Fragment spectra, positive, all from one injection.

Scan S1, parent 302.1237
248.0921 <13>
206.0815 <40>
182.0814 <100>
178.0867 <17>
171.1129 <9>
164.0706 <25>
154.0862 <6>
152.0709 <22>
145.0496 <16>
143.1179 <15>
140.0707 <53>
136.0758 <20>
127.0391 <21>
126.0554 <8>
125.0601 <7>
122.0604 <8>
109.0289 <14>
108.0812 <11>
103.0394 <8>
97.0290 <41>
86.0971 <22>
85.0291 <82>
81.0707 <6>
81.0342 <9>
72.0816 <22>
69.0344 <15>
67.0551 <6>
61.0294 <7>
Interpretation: Peaks explained: 182.0814 C9H12NO3+, 85.0291 C4H5O2+. C13H20NO7+; most likely C13H19NO7 as [M+H]+. No structure assigned. Confidence 0.97. CE 27.5.
Candidates for C13H19NO7 [M+H]+, with the chance of each: 0.35 CCC1=C(C)C(=O)N(C2OC(CO)C(O)C(O)C2O)C1=O; 0.65 other

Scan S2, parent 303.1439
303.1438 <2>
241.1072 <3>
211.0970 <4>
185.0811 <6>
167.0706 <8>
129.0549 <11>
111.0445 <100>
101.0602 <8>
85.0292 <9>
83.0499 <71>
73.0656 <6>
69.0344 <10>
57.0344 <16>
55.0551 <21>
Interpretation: Fragments: 111.0445 C6H7O2+, 83.0499 C5H7O+. Composition C14H23O7+; not identified further. Confidence 0.99. CE 27.5.

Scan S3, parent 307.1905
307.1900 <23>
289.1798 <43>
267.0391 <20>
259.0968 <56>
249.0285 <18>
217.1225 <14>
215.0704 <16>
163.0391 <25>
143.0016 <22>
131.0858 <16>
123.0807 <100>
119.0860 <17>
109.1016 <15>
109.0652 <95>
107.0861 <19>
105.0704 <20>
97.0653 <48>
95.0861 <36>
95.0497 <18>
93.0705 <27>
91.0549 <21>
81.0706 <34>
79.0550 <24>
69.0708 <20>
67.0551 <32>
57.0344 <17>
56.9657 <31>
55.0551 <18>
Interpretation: Composition C18H27O4+; not identified further. Confidence 0.98. CE 27.5.

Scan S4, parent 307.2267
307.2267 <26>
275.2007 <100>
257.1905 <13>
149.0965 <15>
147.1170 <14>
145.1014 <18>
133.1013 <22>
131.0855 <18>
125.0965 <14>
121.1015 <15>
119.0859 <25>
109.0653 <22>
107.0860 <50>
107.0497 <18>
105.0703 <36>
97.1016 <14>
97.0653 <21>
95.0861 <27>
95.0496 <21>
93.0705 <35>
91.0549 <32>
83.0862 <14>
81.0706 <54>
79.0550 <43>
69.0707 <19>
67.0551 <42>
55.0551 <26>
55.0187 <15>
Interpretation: Fragments: 275.2007 C18H27O2+, 81.0706 C6H9+. Composition C19H31O3+; not identified further. Confidence 1.00. CE 27.5.
Candidates for C19H30O3 [M+H]+, with the chance of each: 0.10 CCC=CCC1C(=O)C=CC1CCCCCCCC(=O)OC; 0.90 other

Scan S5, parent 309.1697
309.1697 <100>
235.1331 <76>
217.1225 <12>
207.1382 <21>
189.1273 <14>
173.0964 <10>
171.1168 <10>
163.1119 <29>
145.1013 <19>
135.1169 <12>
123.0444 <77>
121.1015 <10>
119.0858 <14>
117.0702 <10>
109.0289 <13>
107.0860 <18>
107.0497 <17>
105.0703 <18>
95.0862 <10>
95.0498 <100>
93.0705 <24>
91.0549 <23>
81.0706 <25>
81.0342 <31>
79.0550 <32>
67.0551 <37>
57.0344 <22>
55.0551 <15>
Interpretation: Composition C17H25O5+; not identified further. Confidence 0.98. CE 27.5.

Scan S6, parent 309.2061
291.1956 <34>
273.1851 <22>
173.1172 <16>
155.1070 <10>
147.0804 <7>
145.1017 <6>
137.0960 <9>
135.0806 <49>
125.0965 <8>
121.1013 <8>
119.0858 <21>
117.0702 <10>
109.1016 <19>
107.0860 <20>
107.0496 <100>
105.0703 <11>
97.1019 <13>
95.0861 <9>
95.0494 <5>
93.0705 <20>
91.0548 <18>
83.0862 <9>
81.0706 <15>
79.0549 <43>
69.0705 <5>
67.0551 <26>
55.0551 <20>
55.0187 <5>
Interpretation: Peaks explained: 135.0806 C9H11O+, 107.0496 C7H7O+, 79.0549 C6H7+. Composition C18H29O4+; not identified further. Confidence 1.00. CE 27.5.

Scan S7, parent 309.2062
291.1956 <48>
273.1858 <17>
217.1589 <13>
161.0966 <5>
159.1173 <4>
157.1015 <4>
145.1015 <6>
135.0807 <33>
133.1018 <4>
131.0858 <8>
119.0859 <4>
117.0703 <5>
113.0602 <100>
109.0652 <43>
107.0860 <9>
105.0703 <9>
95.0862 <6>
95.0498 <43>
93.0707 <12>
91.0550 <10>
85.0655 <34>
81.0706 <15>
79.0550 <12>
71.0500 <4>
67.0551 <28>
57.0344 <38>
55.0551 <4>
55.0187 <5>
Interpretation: Assigned ions: 291.1956 C18H27O3+, 113.0602 C6H9O2+, 109.0652 C7H9O+, 95.0498 C6H7O+, 85.0655 C5H9O+, 57.0344 C3H5O+. Composition C18H29O4+; not identified further. Confidence 0.97. CE 27.5.

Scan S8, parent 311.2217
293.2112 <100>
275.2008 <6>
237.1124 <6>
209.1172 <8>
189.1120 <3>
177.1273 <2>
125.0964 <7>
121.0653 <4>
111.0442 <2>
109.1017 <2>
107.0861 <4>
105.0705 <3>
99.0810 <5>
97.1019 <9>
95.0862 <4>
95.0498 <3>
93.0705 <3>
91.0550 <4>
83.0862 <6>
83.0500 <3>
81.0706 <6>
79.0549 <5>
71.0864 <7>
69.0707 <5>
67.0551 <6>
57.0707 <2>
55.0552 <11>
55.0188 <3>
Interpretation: Main product ions: 293.2112 C18H29O3+, 97.1019 C7H13+, 55.0552 C4H7+. C18H31O4+; most likely C18H30O4 as [M+H]+. No structure assigned. Confidence 0.84. CE 27.5.

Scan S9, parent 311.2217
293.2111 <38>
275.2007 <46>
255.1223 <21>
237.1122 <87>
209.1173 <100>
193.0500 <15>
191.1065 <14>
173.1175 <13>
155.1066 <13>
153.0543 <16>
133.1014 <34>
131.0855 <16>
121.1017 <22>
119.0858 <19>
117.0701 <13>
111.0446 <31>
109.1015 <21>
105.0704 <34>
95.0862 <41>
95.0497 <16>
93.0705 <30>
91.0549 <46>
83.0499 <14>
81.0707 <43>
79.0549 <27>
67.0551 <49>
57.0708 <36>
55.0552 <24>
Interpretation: Fragment formulas: 209.1173 C12H17O3+, 67.0551 C5H7+. Composition C18H31O4+; not identified further. Confidence 0.99. CE 27.5.

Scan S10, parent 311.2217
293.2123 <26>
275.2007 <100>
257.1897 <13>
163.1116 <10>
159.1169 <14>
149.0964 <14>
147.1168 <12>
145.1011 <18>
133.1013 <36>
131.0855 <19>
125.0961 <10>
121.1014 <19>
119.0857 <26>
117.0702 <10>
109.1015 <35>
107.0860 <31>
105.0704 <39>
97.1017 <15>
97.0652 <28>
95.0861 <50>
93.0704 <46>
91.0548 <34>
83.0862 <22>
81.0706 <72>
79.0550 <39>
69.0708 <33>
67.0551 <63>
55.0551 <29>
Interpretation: Main product ions: 275.2007 C18H27O2+, 95.0861 C7H11+, 81.0706 C6H9+, 67.0551 C5H7+. Composition C18H31O4+; not identified further. Likely class: Fatty Acyls. Confidence 1.00. CE 27.5.

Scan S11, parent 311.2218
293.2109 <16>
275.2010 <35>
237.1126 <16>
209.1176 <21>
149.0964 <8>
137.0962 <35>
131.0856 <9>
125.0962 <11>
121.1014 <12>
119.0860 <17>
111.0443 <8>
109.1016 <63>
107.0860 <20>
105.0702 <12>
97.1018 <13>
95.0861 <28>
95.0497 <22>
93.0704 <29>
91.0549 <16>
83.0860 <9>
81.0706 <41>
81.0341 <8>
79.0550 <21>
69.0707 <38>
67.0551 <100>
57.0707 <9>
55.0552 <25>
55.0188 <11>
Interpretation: Fragment formulas: 109.1016 C8H13+, 81.0706 C6H9+, 69.0707 C5H9+, 67.0551 C5H7+. Composition C18H31O4+; not identified further. Likely class: Fatty Acyls. Confidence 1.00. CE 27.5.

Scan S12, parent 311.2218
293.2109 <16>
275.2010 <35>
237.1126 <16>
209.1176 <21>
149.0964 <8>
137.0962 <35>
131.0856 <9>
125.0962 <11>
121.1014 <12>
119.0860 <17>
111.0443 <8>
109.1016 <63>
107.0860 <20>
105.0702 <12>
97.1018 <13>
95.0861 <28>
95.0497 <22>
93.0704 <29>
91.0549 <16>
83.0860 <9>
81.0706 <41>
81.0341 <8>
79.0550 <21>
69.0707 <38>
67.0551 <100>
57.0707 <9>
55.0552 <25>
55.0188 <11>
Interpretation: Fragments: 109.1016 C8H13+, 81.0706 C6H9+, 67.0551 C5H7+. Composition C18H31O4+; not identified further. Likely class: Fatty Acyls. Confidence 1.00. CE 27.5.

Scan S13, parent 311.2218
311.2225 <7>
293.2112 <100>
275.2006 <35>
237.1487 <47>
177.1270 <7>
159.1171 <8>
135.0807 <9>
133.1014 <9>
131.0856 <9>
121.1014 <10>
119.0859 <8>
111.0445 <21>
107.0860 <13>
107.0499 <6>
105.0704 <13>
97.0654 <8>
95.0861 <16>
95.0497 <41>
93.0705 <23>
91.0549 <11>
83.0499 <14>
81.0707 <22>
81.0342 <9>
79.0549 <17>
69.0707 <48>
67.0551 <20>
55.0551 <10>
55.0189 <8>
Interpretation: Fragment formulas: 293.2112 C18H29O3+, 69.0707 C5H9+. Composition C18H31O4+; not identified further. Confidence 1.00. CE 27.5.

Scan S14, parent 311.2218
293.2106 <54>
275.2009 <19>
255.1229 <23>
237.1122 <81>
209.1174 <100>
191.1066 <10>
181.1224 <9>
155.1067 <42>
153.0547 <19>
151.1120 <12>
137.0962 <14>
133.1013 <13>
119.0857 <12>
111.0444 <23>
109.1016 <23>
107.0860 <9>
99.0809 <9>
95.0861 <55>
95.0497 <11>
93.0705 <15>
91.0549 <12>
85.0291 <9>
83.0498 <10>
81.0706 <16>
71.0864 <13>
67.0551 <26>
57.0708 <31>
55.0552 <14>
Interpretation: Peaks explained: 209.1174 C12H17O3+, 155.1067 C9H15O2+, 95.0861 C7H11+, 57.0708 C4H9+. Composition C18H31O4+; not identified further. Confidence 0.99. CE 27.5.

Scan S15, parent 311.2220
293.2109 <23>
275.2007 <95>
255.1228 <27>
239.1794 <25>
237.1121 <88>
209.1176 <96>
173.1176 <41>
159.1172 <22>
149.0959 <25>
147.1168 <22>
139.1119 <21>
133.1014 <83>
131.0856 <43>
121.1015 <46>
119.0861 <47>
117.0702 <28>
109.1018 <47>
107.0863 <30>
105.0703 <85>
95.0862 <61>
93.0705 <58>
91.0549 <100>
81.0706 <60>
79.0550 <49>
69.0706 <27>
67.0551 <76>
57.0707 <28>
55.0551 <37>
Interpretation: Fragment formulas: 275.2007 C18H27O2+, 209.1176 C12H17O3+, 105.0703 C8H9+, 91.0549 C7H7+. Composition C18H31O4+; not identified further. Confidence 0.99. CE 27.5.

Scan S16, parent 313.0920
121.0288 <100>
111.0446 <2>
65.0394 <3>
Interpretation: C14H17O8+; most likely C14H16O8 as [M+H]+. No structure assigned. Confidence 0.98. CE 27.5.
Candidates for C14H16O8 [M+H]+, with the chance of each: 0.36 O=C(OC1CC(O)(C(=O)O)CC(O)C1O)c1ccc(O)cc1; 0.64 other

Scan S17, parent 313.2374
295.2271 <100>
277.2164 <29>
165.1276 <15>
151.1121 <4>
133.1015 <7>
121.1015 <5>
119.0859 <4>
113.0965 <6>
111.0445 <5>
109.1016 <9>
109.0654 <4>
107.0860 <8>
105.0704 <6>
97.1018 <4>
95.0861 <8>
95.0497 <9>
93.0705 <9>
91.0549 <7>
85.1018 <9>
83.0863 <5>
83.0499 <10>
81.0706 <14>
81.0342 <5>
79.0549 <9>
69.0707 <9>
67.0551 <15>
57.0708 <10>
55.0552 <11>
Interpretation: Fragments: 295.2271 C18H31O3+, 277.2164 C18H29O2+, 67.0551 C5H7+. Composition C18H33O4+; not identified further. Confidence 1.00. CE 27.5.

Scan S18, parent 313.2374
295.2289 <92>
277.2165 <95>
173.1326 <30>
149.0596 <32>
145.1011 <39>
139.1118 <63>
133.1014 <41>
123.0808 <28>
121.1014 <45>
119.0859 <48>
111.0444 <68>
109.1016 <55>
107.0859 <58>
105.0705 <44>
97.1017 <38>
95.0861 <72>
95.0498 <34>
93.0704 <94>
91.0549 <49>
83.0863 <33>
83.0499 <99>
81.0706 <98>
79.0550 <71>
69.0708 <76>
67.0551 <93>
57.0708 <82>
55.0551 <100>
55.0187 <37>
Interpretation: Fragment formulas: 277.2165 C18H29O2+, 93.0704 C7H9+, 83.0499 C5H7O+, 81.0706 C6H9+, 67.0551 C5H7+, 55.0551 C4H7+. Composition C18H33O4+; not identified further. Confidence 1.00. CE 27.5.

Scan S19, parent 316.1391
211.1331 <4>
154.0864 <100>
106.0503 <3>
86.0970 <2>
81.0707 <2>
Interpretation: C14H22NO7+; most likely C14H21NO7 as [M+H]+. No structure assigned. Confidence 0.90. CE 27.5.

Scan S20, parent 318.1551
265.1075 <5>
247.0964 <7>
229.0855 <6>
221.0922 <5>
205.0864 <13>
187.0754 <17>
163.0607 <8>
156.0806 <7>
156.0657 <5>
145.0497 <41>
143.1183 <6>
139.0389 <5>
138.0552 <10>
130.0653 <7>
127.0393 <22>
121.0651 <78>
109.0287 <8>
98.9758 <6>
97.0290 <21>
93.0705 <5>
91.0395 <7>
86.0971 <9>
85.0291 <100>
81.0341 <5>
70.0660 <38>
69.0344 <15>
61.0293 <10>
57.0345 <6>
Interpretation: Peaks explained: 145.0497 C6H9O4+, 127.0393 C6H7O3+, 121.0651 C8H9O+, 85.0291 C4H5O2+. Composition C14H24NO7+; not identified further. Likely class: Organooxygen compounds. Confidence 1.00. CE 27.5.

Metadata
Species named by the depositors: Calystegia hederacea
Mass spectrometer: Q Exactive
Data set: Reference metabolome of Calystegia hederacea, several tissues, redundant spectra removed
